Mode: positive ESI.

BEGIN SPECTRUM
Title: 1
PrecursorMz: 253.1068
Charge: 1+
  235.096:100 = C13H15O4+ (loss of H2O)
  175.075:66 = C11H11O2+ (loss of C2H6O3)
  193.085:22 = C11H13O3+ (loss of C2H4O2)
  189.091:21 = C12H13O2+ (loss of CH2O2 + H2O)
  211.060:18 = C10H11O5+ (loss of C3H6)
  217.085:16 = C13H13O3+ (loss of 2 H2O)
  253.105:16 = C13H17O5+ precursor
  195.065:15 = C10H11O4+ (loss of C3H6O)
  236.101:8
  212.128:7
  193.049:6 = C10H9O4+ (loss of C3H8O)
  147.080:5 = C10H11O+
  154.084:4
  169.049:4
  151.039:4
  161.095:3
  176.079:3
  165.056:2
  95.087:2
  137.061:2
  72.082:2
  147.046:2
  213.073:2
  234.076:2
  123.081:2
  207.102:2
  153.019:2
  247.048:2
  208.095:1
  110.061:1
END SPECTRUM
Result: C13H17O5+; most likely C13H16O5 as [M+H]+. No structure assigned. RT = 71 s

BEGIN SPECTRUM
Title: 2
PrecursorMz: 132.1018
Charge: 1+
  86.096:100 = C5H12N+ (loss of CH2O2)
  105.070:11
  69.070:5 = C5H9+ (loss of CH5NO2)
  87.100:4
  132.102:4 = C6H14NO2+ precursor
  122.019:2
  79.054:2
  72.081:1
  91.054:1
  103.054:1
  104.049:1
  71.049:1
  99.003:1
END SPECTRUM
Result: C6H14NO2+; most likely C6H13NO2 as [M+H]+. No structure assigned. Class: Carboxylic acids and derivatives. RT = 75 s.
Chance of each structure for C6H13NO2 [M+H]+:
  15% Leucine, CC(C)CC(N)C(=O)O
  4% Isoleucine, CCC(C)C(N)C(=O)O
  4% Norleucine, CCCCC(N)C(=O)O
  77% something else

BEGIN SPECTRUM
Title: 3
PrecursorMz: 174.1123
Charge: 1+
  174.112:100 = C8H16NO3+ precursor
  86.096:69 = C5H12N+ (loss of C3H4O3)
  128.107:30 = C7H14NO+ (loss of CH2O2)
  156.102:18 = C8H14NO2+ (loss of H2O)
  111.080:14 = C7H11O+ (loss of CH5NO2)
  114.091:14 = C6H12NO+ (loss of C2H4O2)
  109.101:13
  95.085:12 = C7H11+ (loss of CH5NO3)
  139.075:11 = C8H11O2+ (loss of H2O + NH3)
  67.054:10 = C5H7+
  100.112:10 = C6H14N+ (loss of C2H2O3)
  127.075:10 = C7H11O2+ (loss of CH5NO)
  113.060:9 = C6H9O2+ (loss of C2H7NO)
  69.070:9 = C5H9+
  83.085:9 = C6H11+ (loss of C2H5NO3)
  71.049:7 = C4H7O+
  109.065:6 = C7H9O+ (loss of CH7NO2)
  85.065:5 = C5H9O+ (loss of C3H7NO2)
  151.937:5
  114.055:5 = C5H8NO2+ (loss of C3H8O)
  70.065:5 = C4H8N+
  116.071:5 = C5H10NO2+ (loss of C3H6O)
  56.965:5
  81.070:5 = C6H9+ (loss of C2H7NO3)
  132.102:5 = C6H14NO2+ (loss of C2H2O)
  57.034:5 = C3H5O+
  130.010:5
  146.060:4
  156.138:4
  170.081:4
  55.054:4 = C4H7+
  57.070:4 = C4H9+
  72.081:4 = C4H10N+
  97.065:4 = C6H9O+ (loss of C2H7NO2)
  60.056:4
  93.070:3 = C7H9+ (loss of CH7NO3)
END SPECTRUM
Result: C8H16NO3+; most likely C8H15NO3 as [M+H]+. No structure assigned. RT = 80 s.
Chance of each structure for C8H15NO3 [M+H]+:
  17% N-acetyl-l-leucine, CC(=O)NC(CC(C)C)C(=O)O
  83% something else

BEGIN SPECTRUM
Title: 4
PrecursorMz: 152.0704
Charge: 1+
  110.060:100 = C6H8NO+ (loss of C2H2O)
  152.070:21 = C8H10NO2+ precursor
  121.028:19 = C7H5O2+ (loss of CH5N)
  88.023:15
  125.059:7 = C7H9O2+ (loss of HCN)
  79.054:6 = C6H7+ (loss of C2H3NO2)
  107.049:6 = C7H7O+ (loss of CH3NO)
  135.091:6
  97.028:6 = C5H5O2+ (loss of C3H5N)
  111.044:5 = C6H7O2+ (loss of C2H3N)
  111.063:4
  84.055:4
  107.085:4
  83.049:4
  79.018:3
  93.070:3
  111.968:3
  69.033:3
  105.070:3
  134.060:3
  135.044:3
  67.054:2
  95.049:2
  97.065:2
  125.070:2
  129.979:2
  87.004:2
  81.070:2
  81.033:2
  95.085:2
  123.044:2
  109.065:1
  97.009:1
  57.034:1
  125.023:1
  65.039:1
END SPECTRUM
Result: The ion is C8H10NO2+. RT = 75 s

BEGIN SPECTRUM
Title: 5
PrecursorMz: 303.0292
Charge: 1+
  273.019:100 = C11H11Cl2N2O2+ (loss of CH2O)
  285.019:54 = C12H11Cl2N2O2+ (loss of H2O)
  113.059:35 = C6H9O2+
  158.060:21 = C10H8NO+
  163.086:19 = C9H11N2O+
  118.065:17 = C8H8N+
  146.060:16 = C9H8NO+
  219.032:16 = C11H8ClN2O+ (loss of CH5ClO2)
  255.008:16 = C11H9Cl2N2O+ (loss of CH4O2)
  176.070:14 = C10H10NO2+
  206.036:14 = C11H9ClNO+ (loss of CH4ClNO2)
  130.065:13 = C9H8N+
  175.086:13 = C10H11N2O+
  86.096:11
  162.078:10
  274.022:9
  173.071:7 = C10H9N2O+
  58.065:6 = C3H8N+
  143.073:5
  134.060:5 = C8H8NO+
  286.022:5
  102.091:5
  119.049:4 = C8H7O+
  258.006:4
  185.071:4 = C11H9N2O+
  174.078:4
  164.070:4
  148.075:4
  194.037:4
  199.180:3
  155.060:3
  123.117:3
  82.945:3
  267.008:3
  249.043:3
  131.049:3
END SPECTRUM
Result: C12H13Cl2N2O3+; most likely C12H12Cl2N2O3 as [M+H]+. No structure assigned. RT = 73 s

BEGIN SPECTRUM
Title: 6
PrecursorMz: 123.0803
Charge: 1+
  95.085:100 = C7H11+ (loss of CO)
  95.049:52 = C6H7O+ (loss of C2H4)
  67.054:47 = C5H7+ (loss of C3H4O)
  123.080:43 = C8H11O+ precursor
  81.070:23 = C6H9+ (loss of C2H2O)
  79.054:19 = C6H7+ (loss of C2H4O)
  93.070:18 = C7H9+ (loss of CH2O)
  96.044:16
  80.049:13
  105.070:9 = C8H9+ (loss of H2O)
  55.054:7 = C4H7+ (loss of C4H4O)
  94.065:6
  96.089:6
  82.065:5
  105.033:4
  53.039:3
  96.052:3
  55.018:3
  91.054:2
  68.058:2
  94.073:2
END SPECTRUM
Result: The ion is C8H11O+. RT = 90 s

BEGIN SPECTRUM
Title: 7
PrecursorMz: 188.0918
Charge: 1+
  170.081:100 = C8H12NO3+ (loss of H2O)
  97.065:34 = C6H9O+ (loss of C2H5NO3)
  86.096:31 = C5H12N+
  60.045:24 = C2H6NO+
  169.086:22
  109.065:16 = C7H9O+ (loss of CH5NO3)
  184.028:14
  146.060:14
  69.070:14 = C5H9+
  188.092:12 = C8H14NO4+ precursor
  114.091:11 = C6H12NO+ (loss of C2H2O3)
  123.080:11
  113.963:10
  142.086:9 = C7H12NO2+ (loss of CH2O2)
  125.060:8 = C7H9O2+ (loss of CH5NO2)
  68.997:8 = C3HO2+
  83.049:8 = C5H7O+
  58.029:8 = C2H4NO+
  99.080:7 = C6H11O+ (loss of C2H3NO3)
  81.070:7 = C6H9+
  131.974:7
  110.060:7 = C6H8NO+ (loss of C2H6O3)
  170.060:6
  146.007:6
  69.034:5 = C4H5O+
  171.084:5
  155.012:5
  58.065:5 = C3H8N+
  57.070:5 = C4H9+
  56.965:5
  88.022:4
  85.028:4
  91.054:4
  122.036:4
  127.075:4
  129.055:4
END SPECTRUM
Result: The ion is C8H14NO4+. RT = 79 s

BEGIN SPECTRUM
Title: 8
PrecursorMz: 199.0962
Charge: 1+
  199.096:100 = C10H15O4+ precursor
  153.091:47 = C9H13O2+ (loss of CH2O2)
  163.075:34 = C10H11O2+ (loss of 2 H2O)
  181.086:34 = C10H13O3+ (loss of H2O)
  125.023:23 = C6H5O3+ (loss of C4H10O)
  142.050:21
  139.039:17 = C7H7O3+ (loss of C3H8O)
  125.060:16 = C7H9O2+ (loss of C3H6O2)
  180.102:14
  139.075:14 = C8H11O2+ (loss of C2H4O2)
  135.080:11 = C9H11O+ (loss of CH2O2 + H2O)
  111.044:10 = C6H7O2+ (loss of C4H8O2)
  115.039:10 = C5H7O3+ (loss of C5H8O)
  111.080:9 = C7H11O+ (loss of C3H4O3)
  128.951:8
  147.026:7
  154.096:7
  97.028:7 = C5H5O2+
  146.961:6
  93.070:6 = C7H9+
  182.090:5
  156.102:5
  86.096:5
  100.039:5
  121.065:5 = C8H9O+ (loss of C2H6O3)
  158.961:5
  71.049:5 = C4H7O+
  83.013:4 = C4H3O2+
  83.049:4 = C5H7O+
  171.101:4 = C9H15O3+ (loss of CO)
  107.085:4 = C8H11+ (loss of C2H4O4)
  180.054:4
  57.070:4 = C4H9+
  138.091:4
  69.070:4 = C5H9+
  97.065:4 = C6H9O+
END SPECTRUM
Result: C10H15O4+ fits the precursor and fragments; [M+H]+ of C10H14O4. Structure not assigned. RT = 75 s

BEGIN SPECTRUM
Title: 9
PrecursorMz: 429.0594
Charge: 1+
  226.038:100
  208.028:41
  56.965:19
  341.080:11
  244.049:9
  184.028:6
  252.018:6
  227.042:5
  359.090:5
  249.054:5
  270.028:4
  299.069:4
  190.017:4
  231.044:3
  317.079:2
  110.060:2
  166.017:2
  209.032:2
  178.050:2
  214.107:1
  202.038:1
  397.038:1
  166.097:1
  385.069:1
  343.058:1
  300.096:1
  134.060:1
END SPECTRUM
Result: Unassigned. RT = 75 s

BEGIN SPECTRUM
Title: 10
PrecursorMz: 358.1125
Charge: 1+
  305.065:100 = C15H13O7+ (loss of 2 H2O + NH3)
  261.076:69 = C14H13O5+ (loss of CH7NO4)
  323.076:65 = C15H15O8+ (loss of H2O + NH3)
  116.070:38
  191.070:35 = C11H11O3+
  263.055:35 = C13H11O6+ (loss of C2H9NO3)
  86.096:35
  243.065:20 = C14H11O4+
  219.065:18 = C12H11O4+
  129.102:16
  245.044:15 = C13H9O5+
  215.139:14
  243.133:12
  279.086:12 = C14H15O6+ (loss of CH5NO3)
  287.054:11 = C15H11O6+ (loss of H9NO3)
  233.080:8 = C13H13O4+
  306.069:8
  341.086:7 = C15H17O9+ (loss of NH3)
  70.065:7
  259.059:7 = C14H11O5+ (loss of CH9NO4)
  246.052:6
  324.079:6
  262.079:6
  217.086:5 = C13H13O3+
  277.072:5
  269.044:5 = C15H9O5+ (loss of H11NO4)
  84.081:5
  242.186:4
  197.129:4
  84.044:4
  221.045:4
  102.055:4
  214.155:4
  235.060:3
  242.150:3
  227.103:3
END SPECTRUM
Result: The ion is C15H20NO9+. RT = 66 s

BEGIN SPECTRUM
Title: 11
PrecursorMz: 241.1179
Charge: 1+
  163.086:100 = C9H11N2O+ (loss of C2H6O3)
  223.108:78 = C11H15N2O3+ (loss of H2O)
  181.097:50 = C9H13N2O2+ (loss of C2H4O2)
  241.118:26 = C11H17N2O4+ precursor
  135.091:13 = C8H11N2+
  121.076:11 = C7H9N2+
  145.076:9 = C9H9N2+ (loss of C2H8O4)
  199.096:9 = C10H15O4+ (loss of CH2N2)
  199.112:6
  133.076:6 = C8H9N2+
  164.090:4
  224.111:4
  197.038:3
  177.980:3
  70.065:3
  137.071:3
  109.076:2
  180.114:2
  178.086:2
  101.060:2
  196.035:2
  177.090:2
  198.007:2
  151.039:2
  182.100:2
  95.085:2
  166.050:2
  200.098:2
  159.969:2
  110.060:2
  100.076:2
  223.060:2
  196.097:1
  81.070:1
  62.982:1
  153.054:1
END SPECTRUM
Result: C11H17N2O4+; most likely C11H16N2O4 as [M+H]+. No structure assigned. RT = 77 s

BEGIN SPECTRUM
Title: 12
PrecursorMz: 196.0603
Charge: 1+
  178.050:100 = C9H8NO3+ (loss of H2O)
  136.039:99 = C7H6NO2+ (loss of C2H4O2)
  110.060:38 = C6H8NO+ (loss of C3H2O3)
  154.050:16 = C7H8NO3+ (loss of C2H2O)
  196.060:15 = C9H10NO4+ precursor
  108.044:6 = C6H6NO+ (loss of C3H4O3)
  160.039:6 = C9H6NO2+ (loss of 2 H2O)
  179.053:5
  132.044:4
  165.088:4
  87.008:4
  137.043:4
  137.060:2
  163.072:1
  113.964:1
  111.063:1
  109.065:1
END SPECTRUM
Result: C9H10NO4+; most likely C9H9NO4 as [M+H]+. No structure assigned. RT = 71 s

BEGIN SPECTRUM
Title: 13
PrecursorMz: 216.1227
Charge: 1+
  130.086:100 = C6H12NO2+ (loss of C4H6O2)
  74.024:67 = C2H4NO2+
  216.123:48 = C10H18NO4+ precursor
  159.065:38 = C7H11O4+ (loss of C3H7N)
  139.073:17
  99.044:17 = C5H7O2+
  84.081:16 = C5H10N+
  102.091:14 = C5H12NO+
  115.039:12 = C5H7O3+
  153.078:11 = C8H11NO2+•
  151.073:10
  87.044:8 = C4H7O2+
  125.023:7
  174.113:6 = C8H16NO3+ (loss of C2H2O)
  199.052:6
  156.102:5 = C8H14NO2+ (loss of C2H4O2)
  198.113:5 = C10H16NO3+ (loss of H2O)
  86.096:5 = C5H12N+
  100.076:4
  81.033:3
  131.090:3
  175.034:3
  176.070:3
  115.075:3
  114.091:2
  69.033:2
  198.059:2
  95.085:2
  116.070:2
  181.086:2
  111.044:2
  173.100:2
  72.081:2
  113.059:2
  155.070:2
  189.091:2
END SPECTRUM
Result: The ion is C10H18NO4+. Class: Carboxylic acids and derivatives. RT = 66 s

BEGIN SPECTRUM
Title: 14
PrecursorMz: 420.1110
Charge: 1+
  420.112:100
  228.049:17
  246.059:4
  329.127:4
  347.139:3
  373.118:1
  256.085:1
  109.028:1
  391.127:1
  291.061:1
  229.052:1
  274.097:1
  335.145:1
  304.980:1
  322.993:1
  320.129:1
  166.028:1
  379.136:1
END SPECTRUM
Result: Unassigned. RT = 91 s

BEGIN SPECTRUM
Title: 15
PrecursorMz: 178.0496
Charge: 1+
  178.050:100 = C9H8NO3+ precursor
  136.039:53 = C7H6NO2+ (loss of C2H2O)
  160.039:24 = C9H6NO2+ (loss of H2O)
  132.044:13 = C8H6NO+ (loss of CH2O2)
  119.049:12 = C8H7O+ (loss of CHNO2)
  108.044:12 = C6H6NO+ (loss of C3H2O2)
  133.065:8
  161.059:7
  105.070:6
  95.049:6 = C6H7O+ (loss of C3HNO2)
  58.065:5
  57.034:4 = C3H5O+
  147.026:4
  110.060:3
  91.054:3 = C7H7+ (loss of C2HNO3)
  137.043:3
  151.086:3
  151.075:2
  104.049:2
  131.974:2
  137.059:2
  56.965:1
  135.044:1
  160.075:1
  113.031:1
  149.060:1
  161.043:1
  123.044:1
  79.054:1
  115.054:1
  121.064:1
  156.031:1
  136.075:1
  55.018:1
  150.091:1
  107.049:1
END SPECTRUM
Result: The ion is C9H8NO3+. RT = 73 s

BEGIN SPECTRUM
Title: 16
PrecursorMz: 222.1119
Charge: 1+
  222.112:100 = C12H16NO3+ precursor
  58.065:32 = C3H8N+
  178.122:29 = C11H16NO+ (loss of CO2)
  119.049:28 = C8H7O+
  180.101:26 = C10H14NO2+ (loss of C2H2O)
  97.089:17
  135.080:16 = C9H11O+ (loss of C3H5NO2)
  181.083:15
  102.091:13 = C5H12NO+
  181.099:12
  149.023:12 = C8H5O3+ (loss of C4H11N)
  162.091:11 = C10H12NO+ (loss of C2H4O2)
  163.075:11 = C10H11O2+ (loss of C2H5NO)
  163.039:10 = C9H7O3+ (loss of C3H9N)
  91.054:9 = C7H7+
  123.117:9 = C9H15+ (loss of C3HNO3)
  145.065:8 = C10H9O+ (loss of C2H7NO2)
  119.086:7 = C9H11+
  111.044:6 = C6H7O2+
  117.070:6 = C9H9+
  203.069:6
  135.044:6 = C8H7O2+ (loss of C4H9NO)
  176.069:6
  175.075:5 = C11H11O2+ (loss of CH5NO)
  81.070:5 = C6H9+
  84.080:5 = C5H10N+
  204.102:5 = C12H14NO2+ (loss of H2O)
  121.064:5 = C8H9O+
  194.052:5
  120.080:4 = C8H10N+
  205.085:4 = C12H13O3+ (loss of NH3)
  139.098:4
  136.075:4 = C8H10NO+ (loss of C4H6O2)
  128.107:4
  177.091:4 = C11H13O2+ (loss of CH3NO)
  162.055:4 = C9H8NO2+ (loss of C3H8O)
END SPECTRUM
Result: The ion is C12H16NO3+. RT = 92 s

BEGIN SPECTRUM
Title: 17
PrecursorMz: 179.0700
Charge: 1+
  179.070:100 = C10H11O3+ precursor
  133.065:18 = C9H9O+ (loss of CH2O2)
  161.059:16 = C10H9O2+ (loss of H2O)
  105.070:14 = C8H9+ (loss of C2H2O3)
  95.049:13 = C6H7O+ (loss of C4H4O2)
  119.049:10 = C8H7O+ (loss of C2H4O2)
  151.086:9
  57.034:8 = C3H5O+
  152.070:7
  136.039:6
  151.075:5 = C9H11O2+ (loss of CO)
  108.044:5
  137.059:4 = C8H9O2+ (loss of C2H2O)
  58.065:4
  91.054:3 = C7H7+ (loss of C3H4O3)
  134.060:3
  123.044:3 = C7H7O2+ (loss of C3H4O)
  56.965:3
  115.054:2 = C9H7+ (loss of CH2O2 + H2O)
  135.044:2 = C8H7O2+ (loss of C2H4O)
  109.065:2 = C7H9O+ (loss of C3H2O2)
  55.018:2 = C3H3O+
  79.054:2 = C6H7+
  111.044:2 = C6H7O2+ (loss of C4H4O)
  160.039:2
  133.101:2
  120.044:2
  122.060:2
  107.049:2 = C7H7O+ (loss of C3H4O2)
  105.000:2
  120.052:1
  123.080:1 = C8H11O+ (loss of C2O2)
  81.070:1 = C6H9+ (loss of C4H2O3)
  138.054:1
  110.060:1
  137.043:1
END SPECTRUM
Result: C10H11O3+; most likely C10H10O3 as [M+H]+. No structure assigned. RT = 70 s

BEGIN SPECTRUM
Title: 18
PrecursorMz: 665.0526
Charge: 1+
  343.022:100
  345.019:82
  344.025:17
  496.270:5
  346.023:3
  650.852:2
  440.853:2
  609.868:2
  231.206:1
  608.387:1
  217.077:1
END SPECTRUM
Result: No confident match or formula. RT = 70 s

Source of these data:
Source: Alternaria
Instrument: Q Exactive
This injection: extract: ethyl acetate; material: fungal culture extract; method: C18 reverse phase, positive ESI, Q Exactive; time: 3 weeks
Title: Chemical and Genetic Fungal Diversity
